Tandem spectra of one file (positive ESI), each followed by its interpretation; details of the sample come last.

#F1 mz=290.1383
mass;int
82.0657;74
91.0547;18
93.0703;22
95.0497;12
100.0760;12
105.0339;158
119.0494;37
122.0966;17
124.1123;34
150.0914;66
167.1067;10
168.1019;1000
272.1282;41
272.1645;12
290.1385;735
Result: Level 2: Benzoylecgonine | C16H19NO4 | [M+H]+ | CN1C2CCC1C(C(=O)O)C(OC(=O)c1ccccc1)C2. (Benzene and substituted derivatives). Retention 4.1 min.
Fragment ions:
290.1385: precursor
272.1282: C16H18NO3+
168.1019: C9H14NO2+ (*C1CC2CCC(C1C(=O)O)N2C)
150.0914: C9H12NO+
124.1123: C8H14N+
122.0966: C8H12N+
119.0494: C8H7O+
105.0339: C7H5O+ benzoyl
100.0760: C5H10NO+
93.0703: C7H9+
91.0547: C7H7+
82.0657: C5H8N+

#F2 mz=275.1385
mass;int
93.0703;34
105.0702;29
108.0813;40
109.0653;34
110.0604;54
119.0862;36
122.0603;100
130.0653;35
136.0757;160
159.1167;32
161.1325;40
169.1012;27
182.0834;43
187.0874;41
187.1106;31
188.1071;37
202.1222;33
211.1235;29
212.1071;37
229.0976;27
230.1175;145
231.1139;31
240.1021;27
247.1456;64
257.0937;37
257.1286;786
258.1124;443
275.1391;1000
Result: Ion formula C15H19N2O3+; adduct and structure open. Retention 4.0 min.
Fragment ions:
275.1391: precursor
258.1124: C15H16NO3+
257.1286: C15H17N2O2+
247.1456: C14H19N2O2+
230.1175: C14H16NO2+
212.1071: C14H14NO+
202.1222: C13H16NO+
188.1071: C12H14NO+
187.0874: C11H11N2O+
161.1325: C12H17+
159.1167: C12H15+
136.0757: C8H10NO+
130.0653: C9H8N+
122.0603: C7H8NO+
119.0862: C9H11+
110.0604: C6H8NO+
109.0653: C7H9O+
108.0813: C7H10N+
93.0703: C7H9+

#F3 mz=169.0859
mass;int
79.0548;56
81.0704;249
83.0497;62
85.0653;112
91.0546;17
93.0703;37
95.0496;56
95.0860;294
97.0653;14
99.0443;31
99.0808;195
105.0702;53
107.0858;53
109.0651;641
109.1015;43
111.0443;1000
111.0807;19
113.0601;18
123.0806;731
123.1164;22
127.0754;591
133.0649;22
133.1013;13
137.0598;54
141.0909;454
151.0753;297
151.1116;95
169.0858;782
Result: Ion formula C9H13O3+; adduct and structure open. Retention 3.5 min.
Fragment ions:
169.0858: precursor
151.0753: C9H11O2+
141.0909: C8H13O2+
137.0598: C8H9O2+
127.0754: C7H11O2+
123.0806: C8H11O+
111.0443: C6H7O2+
109.0651: C7H9O+
107.0858: C8H11+
105.0702: C8H9+
99.0808: C6H11O+
95.0860: C7H11+
95.0496: C6H7O+
85.0653: C5H9O+
83.0497: C5H7O+
81.0704: C6H9+
79.0548: C6H7+
Ranked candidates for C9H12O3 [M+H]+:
3-methyl-2-(3-oxobutyl)-2H-furan-5-one, CC(=O)CCC1OC(=O)C=C1C, p=10%
Epoxyoxophorone, CC1(C)CC(=O)C2OC2(C)C1=O, p=4%
2-(3-oxobutyl)cyclopentane-1,3-dione, CC(=O)CCC1C(=O)CCC1=O, p=3%
CC(=O)CCC1=C(C)COC1=O (in silico), p=3%
not listed, p=80%

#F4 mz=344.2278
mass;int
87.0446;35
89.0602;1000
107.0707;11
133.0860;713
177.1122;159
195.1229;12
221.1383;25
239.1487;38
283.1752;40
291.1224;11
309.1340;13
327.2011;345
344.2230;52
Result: C14H30O8, seen as [M+NH4]+; assigned to heptaethylene glycol, OCCOCCOCCOCCOCCOCCOCCO. Class: Organooxygen compounds. Retention 3.3 min.
Fragment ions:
327.2011: C14H31O8+
283.1752: C12H27O7+ (*OCCOCCOCCOCCOCCOCCO)
177.1122: C8H17O4+ (*CCOCCOCCOCCO)
89.0602: C4H9O2+ (*CCOCCO)
Ranked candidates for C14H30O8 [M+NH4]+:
heptaethylene glycol, OCCOCCOCCOCCOCCOCCOCCO, p=96%
not listed, p=4%

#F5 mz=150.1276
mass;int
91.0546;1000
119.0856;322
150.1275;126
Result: Ion formula C10H16N+; adduct and structure open. Class: Benzene and substituted derivatives. Retention 3.3 min.
Fragment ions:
150.1275: precursor
119.0856: C9H11+
91.0546: C7H7+

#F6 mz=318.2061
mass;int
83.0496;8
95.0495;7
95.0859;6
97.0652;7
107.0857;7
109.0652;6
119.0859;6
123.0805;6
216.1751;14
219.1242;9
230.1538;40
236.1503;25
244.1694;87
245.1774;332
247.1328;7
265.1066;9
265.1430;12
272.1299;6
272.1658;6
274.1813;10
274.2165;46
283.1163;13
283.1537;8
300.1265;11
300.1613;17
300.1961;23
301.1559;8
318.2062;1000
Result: Ion formula C19H28NO3+; adduct and structure open. Retention 4.0 min.
Fragment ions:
318.2062: precursor
300.1961: C19H26NO2+
274.2165: C18H28NO+
245.1774: C16H23NO+•
244.1694: C16H22NO+
230.1538: C15H20NO+
216.1751: C15H22N+

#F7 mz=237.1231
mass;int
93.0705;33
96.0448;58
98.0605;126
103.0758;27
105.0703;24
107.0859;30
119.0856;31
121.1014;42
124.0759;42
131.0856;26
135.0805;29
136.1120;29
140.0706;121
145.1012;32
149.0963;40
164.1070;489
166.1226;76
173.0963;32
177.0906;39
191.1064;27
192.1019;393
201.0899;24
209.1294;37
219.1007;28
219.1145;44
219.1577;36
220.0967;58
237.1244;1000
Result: Ion formula C12H17N2O3+; adduct and structure open. Retention 4.0 min.
Fragment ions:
237.1244: precursor
220.0967: C12H14NO3+
209.1294: C11H17N2O2+
192.1019: C11H14NO2+
177.0906: C11H13O2+
166.1226: C10H16NO+
164.1070: C10H14NO+
149.0963: C10H13O+
145.1012: C11H13+
140.0706: C7H10NO2+
136.1120: C9H14N+
135.0805: C9H11O+
131.0856: C10H11+
124.0759: C7H10NO+
119.0856: C9H11+
107.0859: C8H11+
105.0703: C8H9+
103.0758: C5H11O2+
98.0605: C5H8NO+
96.0448: C5H6NO+
93.0705: C7H9+

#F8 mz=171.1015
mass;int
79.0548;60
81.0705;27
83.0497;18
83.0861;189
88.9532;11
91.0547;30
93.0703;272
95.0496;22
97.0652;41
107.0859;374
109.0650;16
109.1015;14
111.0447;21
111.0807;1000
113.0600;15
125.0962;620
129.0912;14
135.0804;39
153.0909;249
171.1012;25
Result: Likely formula C9H14O3 ([M+H]+, ion C9H15O3+). Retention 4.1 min.
Fragment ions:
171.1012: precursor
153.0909: C9H13O2+
125.0962: C8H13O+
111.0807: C7H11O+
107.0859: C8H11+
97.0652: C6H9O+
93.0703: C7H9+
83.0861: C6H11+
79.0548: C6H7+

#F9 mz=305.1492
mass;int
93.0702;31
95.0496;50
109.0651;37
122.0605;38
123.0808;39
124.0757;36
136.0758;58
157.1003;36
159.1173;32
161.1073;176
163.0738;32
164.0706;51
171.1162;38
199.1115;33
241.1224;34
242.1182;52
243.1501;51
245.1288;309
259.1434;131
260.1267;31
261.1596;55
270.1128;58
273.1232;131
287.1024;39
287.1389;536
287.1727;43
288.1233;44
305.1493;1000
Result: Ion formula C16H21N2O4+; adduct and structure open. Retention 3.9 min.
Fragment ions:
305.1493: precursor
288.1233: C16H18NO4+
287.1389: C16H19N2O3+
273.1232: C15H17N2O3+
270.1128: C16H16NO3+
261.1596: C15H21N2O2+
245.1288: C14H17N2O2+
243.1501: C15H19N2O+
242.1182: C15H16NO2+
199.1115: C14H15O+
171.1162: C13H15+
164.0706: C9H10NO2+
161.1073: C10H13N2+
159.1173: C12H15+
136.0758: C8H10NO+
124.0757: C7H10NO+
123.0808: C8H11O+
122.0605: C7H8NO+
109.0651: C7H9O+
95.0496: C6H7O+
93.0702: C7H9+

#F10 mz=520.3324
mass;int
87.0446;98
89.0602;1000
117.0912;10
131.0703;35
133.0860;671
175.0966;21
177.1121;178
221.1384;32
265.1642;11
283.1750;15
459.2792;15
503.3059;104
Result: undecaethylene glycol, C22H46O12, [M+NH4]+, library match (level 2). SMILES OCCOCCOCCOCCOCCOCCOCCOCCOCCOCCOCCO. Belongs to Organic oxygen compounds > Organooxygen compounds. Retention 4.3 min.
Fragment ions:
503.3059: C22H47O12+
221.1384: C10H21O5+ (*CCOCCOCCOCCOCCO)
177.1121: C8H17O4+ (*CCOCCOCCOCCO)
175.0966: C8H15O4+
131.0703: C6H11O3+
89.0602: C4H9O2+ (*CCOCCO)
87.0446: C4H7O2+

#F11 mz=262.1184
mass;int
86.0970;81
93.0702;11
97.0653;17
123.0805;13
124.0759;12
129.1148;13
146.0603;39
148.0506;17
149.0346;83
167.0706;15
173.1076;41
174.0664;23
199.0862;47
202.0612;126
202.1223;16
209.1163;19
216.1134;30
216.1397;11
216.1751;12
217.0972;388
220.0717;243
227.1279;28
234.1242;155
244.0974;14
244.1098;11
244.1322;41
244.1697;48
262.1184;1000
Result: Level 2: Imazapyr | C13H15N3O3 | [M+H]+ | CC(C)C1(C)N=C(c2ncccc2C(=O)O)NC1=O. Retention 4.0 min.
Fragment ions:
262.1184: precursor
234.1242: C12H16N3O2+
220.0717: C10H10N3O3+
217.0972: C12H13N2O2+
216.1134: C12H14N3O+
202.0612: C10H8N3O2+
199.0862: C12H11N2O+
174.0664: C9H8N3O+
173.1076: C11H13N2+
149.0346: C7H5N2O2+
148.0506: C7H6N3O+
97.0653: C6H9O+
86.0970: C5H12N+

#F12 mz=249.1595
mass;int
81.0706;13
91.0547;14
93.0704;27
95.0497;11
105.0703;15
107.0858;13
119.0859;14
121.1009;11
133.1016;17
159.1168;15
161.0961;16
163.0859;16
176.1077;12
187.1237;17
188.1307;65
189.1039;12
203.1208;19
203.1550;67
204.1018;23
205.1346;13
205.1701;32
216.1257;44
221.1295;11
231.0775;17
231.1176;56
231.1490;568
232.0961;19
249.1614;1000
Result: Ion formula C14H21N2O2+; adduct and structure open. Retention 3.7 min.
Fragment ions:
249.1614: precursor
231.1490: C14H19N2O+
205.1701: C13H21N2+
204.1018: C12H14NO2+
203.1550: C13H19N2+
188.1307: C12H16N2+•
93.0704: C7H9+

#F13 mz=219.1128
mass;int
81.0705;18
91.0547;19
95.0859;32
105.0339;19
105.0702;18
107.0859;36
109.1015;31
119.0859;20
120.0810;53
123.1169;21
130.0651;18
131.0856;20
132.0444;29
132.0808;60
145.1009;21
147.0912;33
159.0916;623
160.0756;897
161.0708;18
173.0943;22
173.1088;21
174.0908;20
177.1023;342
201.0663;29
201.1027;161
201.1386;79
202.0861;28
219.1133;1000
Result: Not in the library, but it fragments like C5:0 Serotonin (CCCCC(=O)NCCc1c[nH]c2ccc(O)cc12) offset by -42.0470 = -C3H6. (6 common, 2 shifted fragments) Likely C12H14N2O2, observed as [M+H]+. Treat the relationship as a lead only. Retention 3.9 min.
Fragment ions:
219.1133: precursor
202.0861: C12H12NO2+
201.1027: C12H13N2O+
177.1023: C10H13N2O+
160.0756: C10H10NO+
159.0916: C10H11N2+
132.0808: C9H10N+
132.0444: C8H6NO+

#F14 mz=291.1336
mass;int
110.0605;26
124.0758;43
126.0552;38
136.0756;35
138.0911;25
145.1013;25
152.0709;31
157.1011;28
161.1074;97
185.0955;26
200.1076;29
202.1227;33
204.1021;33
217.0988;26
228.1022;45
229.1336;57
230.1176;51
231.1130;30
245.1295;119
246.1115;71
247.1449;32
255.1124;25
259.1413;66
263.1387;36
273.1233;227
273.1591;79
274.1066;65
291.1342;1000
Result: Ion formula C15H19N2O4+; adduct and structure open. Retention 3.7 min.
Fragment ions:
291.1342: precursor
273.1233: C15H17N2O3+
263.1387: C14H19N2O3+
255.1124: C15H15N2O2+
247.1449: C14H19N2O2+
245.1295: C14H17N2O2+
231.1130: C13H15N2O2+
230.1176: C14H16NO2+
229.1336: C14H17N2O+
228.1022: C14H14NO2+
204.1021: C12H14NO2+
202.1227: C13H16NO+
200.1076: C13H14NO+
161.1074: C10H13N2+
157.1011: C12H13+
152.0709: C8H10NO2+
145.1013: C11H13+
138.0911: C8H12NO+
136.0756: C8H10NO+
126.0552: C6H8NO2+
124.0758: C7H10NO+
110.0605: C6H8NO+

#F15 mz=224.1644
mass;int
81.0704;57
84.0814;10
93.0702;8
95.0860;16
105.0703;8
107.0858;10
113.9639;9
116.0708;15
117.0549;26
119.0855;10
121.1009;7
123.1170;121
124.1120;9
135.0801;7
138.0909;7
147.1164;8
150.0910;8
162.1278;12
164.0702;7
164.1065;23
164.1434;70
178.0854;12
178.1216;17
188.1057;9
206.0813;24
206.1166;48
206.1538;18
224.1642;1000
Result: Best ion formula, uncertain: C13H22NO2+. Retention 3.4 min.
Fragment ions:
224.1642: precursor
206.1538: C13H20NO+
164.1434: C11H18N+
164.1065: C10H14NO+
162.1278: C11H16N+
150.0910: C9H12NO+
147.1164: C11H15+
138.0909: C8H12NO+
135.0801: C9H11O+
124.1120: C8H14N+
123.1170: C9H15+
119.0855: C9H11+
116.0708: C5H10NO2+
107.0858: C8H11+
105.0703: C8H9+
95.0860: C7H11+
93.0702: C7H9+
84.0814: C5H10N+
81.0704: C6H9+

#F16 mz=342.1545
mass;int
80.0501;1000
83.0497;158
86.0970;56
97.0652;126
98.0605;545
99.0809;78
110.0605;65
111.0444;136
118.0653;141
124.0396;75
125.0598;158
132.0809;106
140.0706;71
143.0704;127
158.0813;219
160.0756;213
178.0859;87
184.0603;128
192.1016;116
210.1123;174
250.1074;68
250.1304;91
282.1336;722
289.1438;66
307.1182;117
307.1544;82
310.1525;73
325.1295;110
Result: Ion formula C16H24NO7+; adduct and structure open. Retention 3.9 min.
Fragment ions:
325.1295: C16H21O7+
307.1182: C16H19O6+
282.1336: C14H20NO5+
250.1074: C13H16NO4+
210.1123: C11H16NO3+
192.1016: C11H14NO2+
184.0603: C8H10NO4+
178.0859: C10H12NO2+
160.0756: C10H10NO+
158.0813: C7H12NO3+
143.0704: C7H11O3+
140.0706: C7H10NO2+
132.0809: C9H10N+
125.0598: C7H9O2+
124.0396: C6H6NO2+
118.0653: C8H8N+
111.0444: C6H7O2+
110.0605: C6H8NO+
99.0809: C6H11O+
98.0605: C5H8NO+
97.0652: C6H9O+
86.0970: C5H12N+
83.0497: C5H7O+
80.0501: C5H6N+

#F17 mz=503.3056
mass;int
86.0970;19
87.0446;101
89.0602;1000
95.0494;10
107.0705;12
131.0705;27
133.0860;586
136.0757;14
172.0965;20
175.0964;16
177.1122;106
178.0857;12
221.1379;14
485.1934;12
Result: [M+H]+, C22H46O12, OCCOCCOCCOCCOCCOCCOCCOCCOCCOCCOCCO, undecaethylene glycol [level 2]. Class: Organic oxygen compounds / Organooxygen compounds. Retention 4.3 min.
Fragment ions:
221.1379: C10H21O5+ (*CCOCCOCCOCCOCCO)
177.1122: C8H17O4+ (*CCOCCOCCOCCO)
175.0964: C8H15O4+
131.0705: C6H11O3+
107.0705: C4H11O3+ (*OCCOCCO)
89.0602: C4H9O2+ (*CCOCCO)
87.0446: C4H7O2+

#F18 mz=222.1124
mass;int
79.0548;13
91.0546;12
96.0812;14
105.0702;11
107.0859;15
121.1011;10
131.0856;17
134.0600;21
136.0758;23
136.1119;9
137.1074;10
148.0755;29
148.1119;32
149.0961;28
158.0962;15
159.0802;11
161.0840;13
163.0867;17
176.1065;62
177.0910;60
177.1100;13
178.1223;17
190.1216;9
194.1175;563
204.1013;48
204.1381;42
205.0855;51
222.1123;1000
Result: Ion formula C12H16NO3+; adduct and structure open. Retention 4.1 min.
Fragment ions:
222.1123: precursor
205.0855: C12H13O3+
194.1175: C11H16NO2+
177.0910: C11H13O2+
176.1065: C11H14NO+
149.0961: C10H13O+
148.1119: C10H14N+
148.0755: C9H10NO+
136.0758: C8H10NO+

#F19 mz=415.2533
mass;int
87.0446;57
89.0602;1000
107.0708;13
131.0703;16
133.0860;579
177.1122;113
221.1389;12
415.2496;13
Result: Tentative: Nonaethylene glycol (C18H38O10, [M+H]+), OCCOCCOCCOCCOCCOCCOCCOCCOCCO, or a close isomer. (Organic oxygen compounds > Organooxygen compounds). Retention 3.8 min.
Fragment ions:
221.1389: C10H21O5+
177.1122: C8H17O4+
131.0703: C6H11O3+
107.0708: C4H11O3+
89.0602: C4H9O2+
87.0446: C4H7O2+

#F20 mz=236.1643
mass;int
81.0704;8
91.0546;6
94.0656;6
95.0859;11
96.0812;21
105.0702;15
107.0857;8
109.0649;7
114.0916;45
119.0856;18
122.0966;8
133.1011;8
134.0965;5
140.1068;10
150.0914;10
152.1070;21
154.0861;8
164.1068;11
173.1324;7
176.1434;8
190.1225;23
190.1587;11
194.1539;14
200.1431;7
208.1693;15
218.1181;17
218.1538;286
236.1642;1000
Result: Ion formula C14H22NO2+; adduct and structure open. Retention 3.9 min.
Fragment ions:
236.1642: precursor
218.1538: C14H20NO+
208.1693: C13H22NO+
194.1539: C12H20NO+
190.1225: C12H16NO+
152.1070: C9H14NO+
119.0856: C9H11+
114.0916: C6H12NO+
105.0702: C8H9+
96.0812: C6H10N+

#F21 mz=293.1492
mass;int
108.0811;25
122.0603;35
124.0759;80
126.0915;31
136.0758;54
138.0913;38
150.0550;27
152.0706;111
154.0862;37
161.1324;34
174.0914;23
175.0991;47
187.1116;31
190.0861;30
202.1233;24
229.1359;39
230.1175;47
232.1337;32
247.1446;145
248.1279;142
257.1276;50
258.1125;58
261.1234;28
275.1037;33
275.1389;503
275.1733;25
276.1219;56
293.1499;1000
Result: Ion formula C15H21N2O4+; adduct and structure open. Retention 3.6 min.
Fragment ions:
293.1499: precursor
275.1389: C15H19N2O3+
261.1234: C14H17N2O3+
258.1125: C15H16NO3+
248.1279: C14H18NO3+
247.1446: C14H19N2O2+
232.1337: C14H18NO2+
230.1175: C14H16NO2+
202.1233: C13H16NO+
190.0861: C11H12NO2+
187.1116: C13H15O+
174.0914: C11H12NO+
161.1324: C12H17+
154.0862: C8H12NO2+
152.0706: C8H10NO2+
150.0550: C8H8NO2+
138.0913: C8H12NO+
136.0758: C8H10NO+
126.0915: C7H12NO+
124.0759: C7H10NO+
122.0603: C7H8NO+
108.0811: C7H10N+
Ranked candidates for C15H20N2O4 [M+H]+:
Bripiodionen, CC(C)C1OC(=C2C(=O)C(CC(N)=O)N=C2O)C=CC1C, p=8%
Epiderstatin, CC1CC(C)C(O)=NC1=CC(=O)CC1CC(=O)N=C(O)C1, p=4%
not listed, p=88%

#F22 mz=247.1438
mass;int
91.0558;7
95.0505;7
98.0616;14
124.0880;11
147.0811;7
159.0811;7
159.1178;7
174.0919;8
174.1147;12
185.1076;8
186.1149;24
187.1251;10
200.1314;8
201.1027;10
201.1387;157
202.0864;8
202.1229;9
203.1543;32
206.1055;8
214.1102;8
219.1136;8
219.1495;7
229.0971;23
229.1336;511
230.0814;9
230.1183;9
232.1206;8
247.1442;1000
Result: Ion formula C14H19N2O2+; adduct and structure open. Retention 3.6 min.
Fragment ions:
247.1442: precursor
229.1336: C14H17N2O+
203.1543: C13H19N2+
201.1387: C13H17N2+

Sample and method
Source given for the study: environmental samples
Mass spectrometer: Q Exactive
Preparation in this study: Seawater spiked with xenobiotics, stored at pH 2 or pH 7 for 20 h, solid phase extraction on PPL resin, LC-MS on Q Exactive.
Sample: time: 20 h; dose: 10 ng; material: seawater extracted on PPL resin; setting: coastal seawater pier; treatment: xenobiotic mix spike; storage ph: 7
Dataset: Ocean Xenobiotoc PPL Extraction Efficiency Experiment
